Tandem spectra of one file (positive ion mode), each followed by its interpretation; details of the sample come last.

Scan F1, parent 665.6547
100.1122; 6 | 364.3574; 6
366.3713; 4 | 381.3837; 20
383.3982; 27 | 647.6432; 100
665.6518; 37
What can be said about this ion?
Likely formula C42H84N2O3 ([M+H]+, ion C42H85N2O3+). Class: Fatty Acyls. Retention time: 635 s.
Peaks: m/z 100.1122 C6H14N+; m/z 364.3574 C24H46NO+; m/z 366.3713 C24H48NO+; m/z 381.3837 C24H49N2O+; m/z 383.3982 C24H51N2O+; m/z 647.6432 C42H83N2O2+ loss of H2O; m/z 665.6518 precursor
Ranked candidates for C42H84N2O3 [M+H]+: CCCCCCCCCCCCCCCCCC(=O)NCCCCCCNC(=O)CCCCCCCCCCC(O)CCCCCC (in silico) (16%); CCCCCCCCCCCCCCCCCC(=O)NCCCCCCNC(=O)CC(O)CCCCCCCCCCCCCCC (in silico) (4%); other (80%)

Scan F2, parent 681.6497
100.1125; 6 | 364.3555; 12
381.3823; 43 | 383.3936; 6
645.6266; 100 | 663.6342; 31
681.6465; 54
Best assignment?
Likely formula C42H84N2O4 ([M+H]+, ion C42H85N2O4+). Class: Fatty Acyls. Retention time: 635 s.
Peaks: m/z 100.1125 C6H14N+; m/z 364.3555 C24H46NO+; m/z 381.3823 C24H49N2O+; m/z 645.6266 C42H81N2O2+ loss of 2 H2O; m/z 663.6342 C42H83N2O3+ loss of H2O; m/z 681.6465 precursor
Ranked candidates for C42H84N2O4 [M+H]+: CCCCCCC(O)CCCCCCCCCCC(=O)NCCCCCCNC(=O)CCCCCCCCCCC(O)CCCCCC (30%); CCCCCCCCC(O)CCCCCCCCC(=O)NCCCCCCNC(=O)CCCCCCCCC(O)CCCCCCCC (5%); other (65%)

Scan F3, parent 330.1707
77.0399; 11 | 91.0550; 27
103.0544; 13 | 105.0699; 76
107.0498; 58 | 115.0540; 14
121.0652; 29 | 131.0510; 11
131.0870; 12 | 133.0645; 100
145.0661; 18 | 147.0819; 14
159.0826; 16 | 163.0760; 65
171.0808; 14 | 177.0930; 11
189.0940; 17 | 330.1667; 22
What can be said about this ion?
[M+NH4]+ of C19H20O4. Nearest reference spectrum 2,2`-{Methylenebis[(4,1-phenylene)oxymethylene]}bis(oxirane), C(c1ccc(OCC2CO2)cc1)c1ccc(OCC2CO2)cc1; the fit is partial, so an isomer is as likely. Retention time: 637 s.
Peaks: m/z 77.0399 C6H5+; m/z 91.0550 C7H7+; m/z 103.0544 C8H7+; m/z 107.0498 C7H7O+; m/z 115.0540 C9H7+; m/z 121.0652 C8H9O+; m/z 133.0645 C9H9O+; m/z 145.0661 C10H9O+; m/z 147.0819 C10H11O+; m/z 163.0760 C10H11O2+; m/z 171.0808 C12H11O+; m/z 330.1667 precursor

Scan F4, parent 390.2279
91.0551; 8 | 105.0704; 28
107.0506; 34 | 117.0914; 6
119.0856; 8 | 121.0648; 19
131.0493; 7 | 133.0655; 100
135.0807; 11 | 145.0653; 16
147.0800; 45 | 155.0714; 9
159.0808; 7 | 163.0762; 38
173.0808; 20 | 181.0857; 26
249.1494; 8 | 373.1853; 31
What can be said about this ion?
Composition C22H32NO5+; not identified further. Retention time: 637 s.
Peaks: m/z 91.0551 C7H7+; m/z 105.0704 C8H9+; m/z 107.0506 C7H7O+; m/z 117.0914 C6H13O2+; m/z 119.0856 C9H11+; m/z 121.0648 C8H9O+; m/z 131.0493 C9H7O+; m/z 133.0655 C9H9O+; m/z 135.0807 C9H11O+; m/z 145.0653 C10H9O+; m/z 147.0800 C10H11O+; m/z 155.0714 C8H11O3+; m/z 159.0808 C11H11O+; m/z 163.0762 C10H11O2+; m/z 173.0808 C8H13O4+; m/z 181.0857 C10H13O3+; m/z 249.1494 C15H21O3+

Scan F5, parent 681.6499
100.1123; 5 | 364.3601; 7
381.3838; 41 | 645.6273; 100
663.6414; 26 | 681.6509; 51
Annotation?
Likely formula C42H84N2O4 ([M+H]+, ion C42H85N2O4+). Class: Fatty Acyls. Retention time: 637 s.
Peaks: m/z 100.1123 C6H14N+; m/z 364.3601 C24H46NO+; m/z 381.3838 C24H49N2O+; m/z 645.6273 C42H81N2O2+ loss of 2 H2O; m/z 663.6414 C42H83N2O3+ loss of H2O; m/z 681.6509 precursor
Ranked candidates for C42H84N2O4 [M+H]+: CCCCCCC(O)CCCCCCCCCCC(=O)NCCCCCCNC(=O)CCCCCCCCCCC(O)CCCCCC (30%); CCCCCCCCC(O)CCCCCCCCC(=O)NCCCCCCNC(=O)CCCCCCCCC(O)CCCCCCCC (5%); other (65%)

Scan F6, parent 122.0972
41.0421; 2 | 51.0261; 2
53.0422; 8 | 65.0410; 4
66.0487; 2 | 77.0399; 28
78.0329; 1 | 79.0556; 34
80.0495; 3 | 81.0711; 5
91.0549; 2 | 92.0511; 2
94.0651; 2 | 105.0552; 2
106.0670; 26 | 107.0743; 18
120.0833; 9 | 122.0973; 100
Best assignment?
Likely formula C8H11N ([M+H]+, ion C8H12N+). Class: Pyridines and derivatives. Retention time: 638 s.
Peaks: m/z 77.0399 C6H5+ loss of C2H7N; m/z 78.0329 C5H4N+ loss of C3H8; m/z 79.0556 C6H7+ loss of C2H5N; m/z 80.0495 C5H6N+ loss of C3H6; m/z 81.0711 C6H9+ loss of C2H3N; m/z 91.0549 C7H7+ loss of CH5N; m/z 92.0511 C6H6N+ loss of C2H6; m/z 94.0651 C6H8N+ loss of C2H4; m/z 122.0973 precursor
Ranked candidates for C8H11N [M+H]+: 2,4,6-Trimethylpyridine, Cc1cc(C)nc(C)c1 (15%); 2,3,6-trimethylpyridine, Cc1ccc(C)c(C)n1 (6%); 2,3,5-Trimethylpyridine, Cc1cnc(C)c(C)c1 (4%); other (75%)

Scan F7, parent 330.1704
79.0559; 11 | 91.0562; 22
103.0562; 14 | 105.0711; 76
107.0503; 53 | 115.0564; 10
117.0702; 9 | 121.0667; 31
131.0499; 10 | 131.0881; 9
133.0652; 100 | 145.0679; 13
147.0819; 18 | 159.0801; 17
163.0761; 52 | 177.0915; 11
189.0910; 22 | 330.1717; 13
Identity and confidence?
Level 3: C19H20O4 | [M+NH4]+ | 2,2`-{Methylenebis[(4,1-phenylene)oxymethylene]}bis(oxirane) or isomer | c1cc(OCC2CO2)ccc1Cc1ccc(OCC2CO2)cc1. Retention time: 640 s.
Peaks: m/z 107.0503 C7H7O+; m/z 117.0702 C9H9+; m/z 133.0652 C9H9O+; m/z 147.0819 C10H11O+; m/z 159.0801 C11H11O+; m/z 163.0761 C10H11O2+; m/z 189.0910 C12H13O2+; m/z 330.1717 precursor

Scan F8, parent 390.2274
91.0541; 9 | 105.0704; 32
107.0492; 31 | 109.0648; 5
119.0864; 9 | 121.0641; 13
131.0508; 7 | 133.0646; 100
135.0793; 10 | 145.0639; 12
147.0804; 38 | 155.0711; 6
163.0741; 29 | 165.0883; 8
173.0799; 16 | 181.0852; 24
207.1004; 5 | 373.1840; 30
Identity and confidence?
Composition C22H32NO5+; not identified further. Retention time: 640 s.
Peaks: m/z 91.0541 C7H7+; m/z 105.0704 C8H9+; m/z 107.0492 C7H7O+; m/z 109.0648 C7H9O+; m/z 119.0864 C9H11+; m/z 121.0641 C8H9O+; m/z 131.0508 C9H7O+; m/z 133.0646 C9H9O+; m/z 135.0793 C9H11O+; m/z 145.0639 C10H9O+; m/z 147.0804 C10H11O+; m/z 155.0711 C8H11O3+; m/z 163.0741 C10H11O2+; m/z 173.0799 C8H13O4+; m/z 181.0852 C10H13O3+; m/z 207.1004 C12H15O3+

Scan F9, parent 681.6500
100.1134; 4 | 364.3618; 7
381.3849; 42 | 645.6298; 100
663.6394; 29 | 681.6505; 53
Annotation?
Likely formula C42H84N2O4 ([M+H]+, ion C42H85N2O4+). Class: Fatty Acyls. Retention time: 640 s.
Peaks: m/z 100.1134 C6H14N+; m/z 381.3849 C24H49N2O+; m/z 645.6298 C42H81N2O2+ loss of 2 H2O; m/z 663.6394 C42H83N2O3+ loss of H2O; m/z 681.6505 precursor
Ranked candidates for C42H84N2O4 [M+H]+: CCCCCCC(O)CCCCCCCCCCC(=O)NCCCCCCNC(=O)CCCCCCCCCCC(O)CCCCCC (30%); CCCCCCCCC(O)CCCCCCCCC(=O)NCCCCCCNC(=O)CCCCCCCCC(O)CCCCCCCC (5%); other (65%)

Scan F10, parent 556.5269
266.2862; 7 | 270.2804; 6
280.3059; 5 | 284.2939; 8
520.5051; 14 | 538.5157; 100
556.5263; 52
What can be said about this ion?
Likely formula C34H69NO4 ([M+H]+, ion C34H70NO4+). Class: Sphingolipids. Retention time: 649 s.
Peaks: m/z 266.2862 C18H36N+; m/z 270.2804 C17H36NO+; m/z 284.2939 C18H38NO+; m/z 520.5051 C34H66NO2+ loss of 2 H2O; m/z 538.5157 C34H68NO3+ loss of H2O; m/z 556.5263 precursor

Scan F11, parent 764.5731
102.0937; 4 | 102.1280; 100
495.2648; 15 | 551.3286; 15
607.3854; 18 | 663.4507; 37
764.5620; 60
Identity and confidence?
Unassigned. Retention time: 654 s.

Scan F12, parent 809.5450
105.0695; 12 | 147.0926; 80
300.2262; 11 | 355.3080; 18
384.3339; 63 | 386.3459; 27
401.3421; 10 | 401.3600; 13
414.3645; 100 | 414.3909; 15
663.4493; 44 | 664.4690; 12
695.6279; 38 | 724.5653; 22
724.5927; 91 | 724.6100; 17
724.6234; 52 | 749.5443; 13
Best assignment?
No confident match or formula. Retention time: 655 s.

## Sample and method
Source given for the study: unidentified soil organisms
Acquired on: TripleTOF 5600
Method: positive mode, TripleTOF 5600
Material: soil
Dataset: Nitrogen deposition soil samples
Tags: untargeted soil metabolomics
Repository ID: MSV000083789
